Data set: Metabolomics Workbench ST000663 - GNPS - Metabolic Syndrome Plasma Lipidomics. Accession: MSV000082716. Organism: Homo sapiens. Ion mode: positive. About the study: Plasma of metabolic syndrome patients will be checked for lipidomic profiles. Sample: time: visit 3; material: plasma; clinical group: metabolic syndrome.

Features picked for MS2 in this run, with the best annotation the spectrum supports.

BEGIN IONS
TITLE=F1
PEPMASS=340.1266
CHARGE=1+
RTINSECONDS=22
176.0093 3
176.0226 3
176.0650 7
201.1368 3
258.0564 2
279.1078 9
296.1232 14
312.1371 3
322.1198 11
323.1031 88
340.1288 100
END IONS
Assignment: C16H20F2N3OS+ fits the precursor and fragments; [M+H]+ of C16H19F2N3OS. Structure not assigned.
Annotated peaks: 176.0650 = C6H11FN3S+ loss of C10H9FO; 296.1232 = C14H19FN3OS+ loss of C2HF; 322.1198 = C16H18F2N3S+ loss of H2O; 323.1031 = C16H17F2N2OS+ loss of NH3; 340.1288 = precursor

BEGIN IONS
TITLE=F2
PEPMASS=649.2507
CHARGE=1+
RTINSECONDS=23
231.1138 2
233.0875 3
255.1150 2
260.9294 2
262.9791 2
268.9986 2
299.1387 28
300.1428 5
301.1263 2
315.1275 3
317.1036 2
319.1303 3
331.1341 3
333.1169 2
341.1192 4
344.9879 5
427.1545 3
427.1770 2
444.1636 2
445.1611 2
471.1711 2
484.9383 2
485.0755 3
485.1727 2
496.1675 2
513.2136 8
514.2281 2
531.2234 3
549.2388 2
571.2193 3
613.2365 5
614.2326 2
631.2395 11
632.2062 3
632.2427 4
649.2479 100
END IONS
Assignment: Best formula C32H39F2N2O8P as [M+H]+; not identified further.
Annotated peaks: 614.2326 = C32H38FNO8P+ loss of H2FN; 631.2395 = C32H38F2N2O7P+ loss of H2O; 649.2479 = precursor

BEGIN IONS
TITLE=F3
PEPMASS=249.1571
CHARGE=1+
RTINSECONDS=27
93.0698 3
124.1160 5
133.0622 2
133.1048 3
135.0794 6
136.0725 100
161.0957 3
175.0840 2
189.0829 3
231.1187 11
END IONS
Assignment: Composition C12H22N2NaO2+; not identified further.
Annotated peaks: 135.0794 = C9H11O+ loss of C3H11N2NaO; 136.0725 = C6H11NNaO+ loss of C6H11NO

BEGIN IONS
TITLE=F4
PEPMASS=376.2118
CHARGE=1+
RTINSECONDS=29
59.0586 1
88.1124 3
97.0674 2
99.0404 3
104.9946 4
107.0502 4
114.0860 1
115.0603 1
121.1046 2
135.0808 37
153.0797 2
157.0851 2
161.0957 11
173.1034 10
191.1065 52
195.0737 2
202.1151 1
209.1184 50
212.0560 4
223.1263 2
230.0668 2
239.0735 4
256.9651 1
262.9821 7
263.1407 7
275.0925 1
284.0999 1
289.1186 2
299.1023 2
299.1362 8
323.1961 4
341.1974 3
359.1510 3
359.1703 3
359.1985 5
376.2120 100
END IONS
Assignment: Composition C21H30NO5+; not identified further. Class: Benzene and substituted derivatives.
Annotated peaks: 135.0808 = C9H11O+; 161.0957 = C11H13O+; 191.1065 = C12H15O2+ loss of C9H15NO3; 209.1184 = C12H17O3+ loss of C9H13NO2; 212.0560 = C9H10NO5+ loss of C12H20; 376.2120 = precursor

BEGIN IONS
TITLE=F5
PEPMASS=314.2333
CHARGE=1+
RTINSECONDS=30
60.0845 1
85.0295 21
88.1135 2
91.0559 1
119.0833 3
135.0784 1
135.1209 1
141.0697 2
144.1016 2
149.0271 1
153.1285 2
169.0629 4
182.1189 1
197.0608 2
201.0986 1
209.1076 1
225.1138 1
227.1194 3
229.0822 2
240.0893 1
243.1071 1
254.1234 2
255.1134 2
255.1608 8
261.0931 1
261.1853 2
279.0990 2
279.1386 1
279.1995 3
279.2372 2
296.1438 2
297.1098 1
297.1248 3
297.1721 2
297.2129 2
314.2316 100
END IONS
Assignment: CAR 10:1, C17H31NO4, [M+H]+; acylcarnitine by its class-specific fragments.
Annotated peaks: 85.0295 = C4H5O2+; 141.0697 = C11H9+ loss of C6H23NO4; 144.1016 = C7H14NO2+ loss of C10H18O2; 261.1853 = C17H25O2+ loss of 2 H2O + NH3; 314.2316 = precursor

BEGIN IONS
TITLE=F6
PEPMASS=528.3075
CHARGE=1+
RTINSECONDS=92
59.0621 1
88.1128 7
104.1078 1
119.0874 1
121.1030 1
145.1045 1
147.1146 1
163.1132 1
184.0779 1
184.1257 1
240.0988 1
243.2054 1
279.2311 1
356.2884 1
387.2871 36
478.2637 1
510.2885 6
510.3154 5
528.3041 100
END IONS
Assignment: Lipid: LPE 22:5 (C27H46NO7P, [M+H]+).
Annotated peaks: 88.1128 = C5H14N+; 387.2871 = C25H39O3+ loss of C2H8NO4P; 528.3041 = precursor

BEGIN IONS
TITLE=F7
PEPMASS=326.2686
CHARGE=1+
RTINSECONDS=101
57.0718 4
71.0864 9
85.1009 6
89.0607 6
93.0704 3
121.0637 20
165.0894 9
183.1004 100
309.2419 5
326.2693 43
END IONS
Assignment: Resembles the [M+NH4]+ spectrum of MG 18:3 (m/z 370.2952); the precursor differs by -C2H4O. So [M+NH4]+ of C19H32O3. Treat the relationship as a lead only.
Annotated peaks: 71.0864 = C5H11+; 85.1009 = C6H13+; 93.0704 = C7H9+; 121.0637 = C8H9O+; 183.1004 = C10H15O3+ loss of C9H21N; 326.2693 = precursor

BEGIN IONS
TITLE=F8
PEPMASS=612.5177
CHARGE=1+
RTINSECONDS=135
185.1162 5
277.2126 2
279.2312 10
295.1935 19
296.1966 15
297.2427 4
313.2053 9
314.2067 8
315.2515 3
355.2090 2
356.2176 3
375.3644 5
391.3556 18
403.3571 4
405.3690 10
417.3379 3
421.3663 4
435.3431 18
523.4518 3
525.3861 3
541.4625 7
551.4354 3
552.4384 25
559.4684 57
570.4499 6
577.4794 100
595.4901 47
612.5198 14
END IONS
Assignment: C36H70NO6+; most likely C36H66O6 as [M+NH4]+. No structure assigned.
Annotated peaks: 185.1162 = C10H17O3+; 279.2312 = C18H31O2+; 296.1966 = C17H28O4+•; 375.3644 = C26H47O+; 391.3556 = C26H47O2+; 421.3663 = C27H49O3+ loss of C9H21NO3; 541.4625 = C36H61O3+ loss of H9NO3; 552.4384 = C33H60O6+•; 559.4684 = C36H63O4+ loss of 2 H2O + NH3; 577.4794 = C36H65O5+ loss of H2O + NH3; 595.4901 = C36H67O6+ loss of NH3; 612.5198 = precursor

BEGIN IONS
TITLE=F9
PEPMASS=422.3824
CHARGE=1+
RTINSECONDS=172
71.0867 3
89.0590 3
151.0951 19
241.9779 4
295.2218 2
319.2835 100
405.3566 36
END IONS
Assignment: C23H52NO5+; most likely C23H48O5 as [M+NH4]+. No structure assigned. Class: Organooxygen compounds.
Annotated peaks: 319.2835 = C18H39O4+ loss of C5H13NO; 405.3566 = C23H49O5+ loss of NH3

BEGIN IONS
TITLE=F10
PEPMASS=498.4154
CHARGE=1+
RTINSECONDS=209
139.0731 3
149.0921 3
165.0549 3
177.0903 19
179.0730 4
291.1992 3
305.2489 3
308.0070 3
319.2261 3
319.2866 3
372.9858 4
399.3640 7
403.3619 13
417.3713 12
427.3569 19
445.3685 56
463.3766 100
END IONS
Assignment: C29H56NO5+; most likely C29H52O5 as [M+NH4]+. No structure assigned.
Annotated peaks: 177.0903 = C11H13O2+; 399.3640 = C28H47O+ loss of CH9NO4; 417.3713 = C28H49O2+ loss of CH7NO3; 427.3569 = C29H47O2+ loss of H9NO3; 445.3685 = C29H49O3+ loss of 2 H2O + NH3; 463.3766 = C29H51O4+ loss of H2O + NH3

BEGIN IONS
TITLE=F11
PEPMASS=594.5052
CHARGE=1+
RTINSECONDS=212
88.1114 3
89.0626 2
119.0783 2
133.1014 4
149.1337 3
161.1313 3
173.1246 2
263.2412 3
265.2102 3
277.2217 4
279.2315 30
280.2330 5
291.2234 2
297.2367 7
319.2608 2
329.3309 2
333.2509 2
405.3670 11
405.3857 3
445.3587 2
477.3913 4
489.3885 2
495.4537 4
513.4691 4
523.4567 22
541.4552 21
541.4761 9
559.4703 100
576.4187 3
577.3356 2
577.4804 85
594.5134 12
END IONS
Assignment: Composition C36H68NO5+; not identified further.
Annotated peaks: 279.2315 = C18H31O2+; 495.4537 = C35H59O+ loss of CH9NO4; 513.4691 = C35H61O2+ loss of CH7NO3; 559.4703 = C36H63O4+ loss of H2O + NH3; 577.4804 = C36H65O5+ loss of NH3; 594.5134 = precursor

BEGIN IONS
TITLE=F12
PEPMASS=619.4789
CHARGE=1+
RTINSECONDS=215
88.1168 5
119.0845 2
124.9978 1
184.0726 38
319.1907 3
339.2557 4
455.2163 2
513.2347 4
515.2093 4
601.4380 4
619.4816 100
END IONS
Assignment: Fragments are those of a sphingomyelin. Mass fits SM 28:1;O2, C33H67N2O6P, as [M+H]+. Sum composition; the individual chains are not resolved.
Annotated peaks: 119.0845 = C9H11+; 184.0726 = C5H15NO4P+; 619.4816 = precursor

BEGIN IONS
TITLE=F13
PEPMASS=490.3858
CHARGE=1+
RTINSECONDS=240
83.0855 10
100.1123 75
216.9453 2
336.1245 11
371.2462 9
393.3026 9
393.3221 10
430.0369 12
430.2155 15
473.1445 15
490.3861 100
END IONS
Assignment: C30H52NO4+; most likely C30H51NO4 as [M+H]+. No structure assigned.
Annotated peaks: 83.0855 = C6H11+; 100.1123 = C6H14N+; 393.3026 = C27H39NO+•; 393.3221 = C24H43NO3+•; 490.3861 = precursor

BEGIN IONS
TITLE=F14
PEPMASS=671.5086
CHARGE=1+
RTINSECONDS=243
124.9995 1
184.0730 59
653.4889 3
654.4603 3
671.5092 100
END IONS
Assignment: Lipid: SM 32:3;O2 (C37H71N2O6P, [M+H]+).
Annotated peaks: 184.0730 = C5H15NO4P+; 671.5092 = precursor

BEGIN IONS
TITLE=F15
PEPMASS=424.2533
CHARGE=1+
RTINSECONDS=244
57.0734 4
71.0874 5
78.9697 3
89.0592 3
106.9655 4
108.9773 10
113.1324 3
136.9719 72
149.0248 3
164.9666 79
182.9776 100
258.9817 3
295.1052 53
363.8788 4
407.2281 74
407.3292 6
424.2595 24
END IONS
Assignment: C20H42NO4S2+; most likely C20H38O4S2 as [M+NH4]+. No structure assigned.
Annotated peaks: 108.9773 = C2H5OS2+; 136.9719 = C3H5O2S2+; 164.9666 = C4H5O3S2+; 182.9776 = C4H7O4S2+; 407.2281 = C20H39O4S2+ loss of NH3; 424.2595 = precursor
Ranked candidates for C20H38O4S2 [M+NH4]+: CCCCC(CC)COC(=O)CSSCC(=O)OCC(CC)CCCC 0.29; CC(C)CCCCCOC(=O)CSSCC(=O)OCCCCCC(C)C 0.14; octyl 2-[(2-octoxy-2-oxoethyl)disulfanyl]acetate, CCCCCCCCOC(=O)CSSCC(=O)OCCCCCCCC 0.07; CCCCC(C)CCOC(=O)CSSCC(=O)OCCC(C)CCCC 0.04; CC(C)CCC(C)COC(=O)CSSCC(=O)OCC(C)CCC(C)C 0.03; other 0.43

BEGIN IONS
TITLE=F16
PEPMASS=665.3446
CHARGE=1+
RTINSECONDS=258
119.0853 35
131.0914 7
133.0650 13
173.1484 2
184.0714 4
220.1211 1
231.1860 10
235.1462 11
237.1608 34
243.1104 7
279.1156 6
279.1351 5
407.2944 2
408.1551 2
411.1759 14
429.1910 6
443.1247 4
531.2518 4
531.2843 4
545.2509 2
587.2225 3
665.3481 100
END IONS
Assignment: Precursor ion composition C36H42FN10O2+; no structure assigned.
Annotated peaks: 119.0853 = C9H11+; 235.1462 = C13H18FN3+•; 237.1608 = C13H21N2O2+; 279.1156 = C22H15+; 443.1247 = C21H14FN9O2+•; 665.3481 = precursor

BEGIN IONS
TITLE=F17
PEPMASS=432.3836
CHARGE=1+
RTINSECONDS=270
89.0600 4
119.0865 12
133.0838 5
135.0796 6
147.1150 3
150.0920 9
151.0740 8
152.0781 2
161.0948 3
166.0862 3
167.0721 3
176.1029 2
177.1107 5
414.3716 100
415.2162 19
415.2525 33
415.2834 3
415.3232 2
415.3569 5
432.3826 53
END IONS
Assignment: Composition C28H50NO2+; not identified further.
Annotated peaks: 119.0865 = C9H11+; 135.0796 = C9H11O+; 150.0920 = C9H12NO+; 414.3716 = C28H48NO+ loss of H2O; 415.3569 = C28H47O2+ loss of NH3; 432.3826 = precursor

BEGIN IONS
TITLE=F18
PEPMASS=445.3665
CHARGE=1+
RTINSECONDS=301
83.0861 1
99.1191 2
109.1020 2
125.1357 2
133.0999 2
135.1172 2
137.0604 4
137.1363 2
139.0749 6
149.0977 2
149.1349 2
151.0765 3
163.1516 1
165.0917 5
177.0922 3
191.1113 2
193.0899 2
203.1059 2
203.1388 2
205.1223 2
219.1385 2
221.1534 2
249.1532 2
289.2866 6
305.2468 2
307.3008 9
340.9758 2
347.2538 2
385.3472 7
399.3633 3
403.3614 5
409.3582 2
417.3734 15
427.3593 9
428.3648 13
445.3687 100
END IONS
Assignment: Tentative composition C29H49O3+.
Annotated peaks: 83.0861 = C6H11+; 109.1020 = C8H13+; 135.1172 = C10H15+; 137.0604 = C8H9O2+; 139.0749 = C8H11O2+; 165.0917 = C10H13O2+; 203.1059 = C13H15O2+; 205.1223 = C13H17O2+; 219.1385 = C14H19O2+; 221.1534 = C14H21O2+; 305.2468 = C20H33O2+ loss of C9H16O; 307.3008 = C21H39O+ loss of C8H10O2; 385.3472 = C27H45O+ loss of C2H4O2; 399.3633 = C28H47O+ loss of CH2O2; 417.3734 = C28H49O2+ loss of CO; 427.3593 = C29H47O2+ loss of H2O; 428.3648 = C29H48O2+•; 445.3687 = precursor
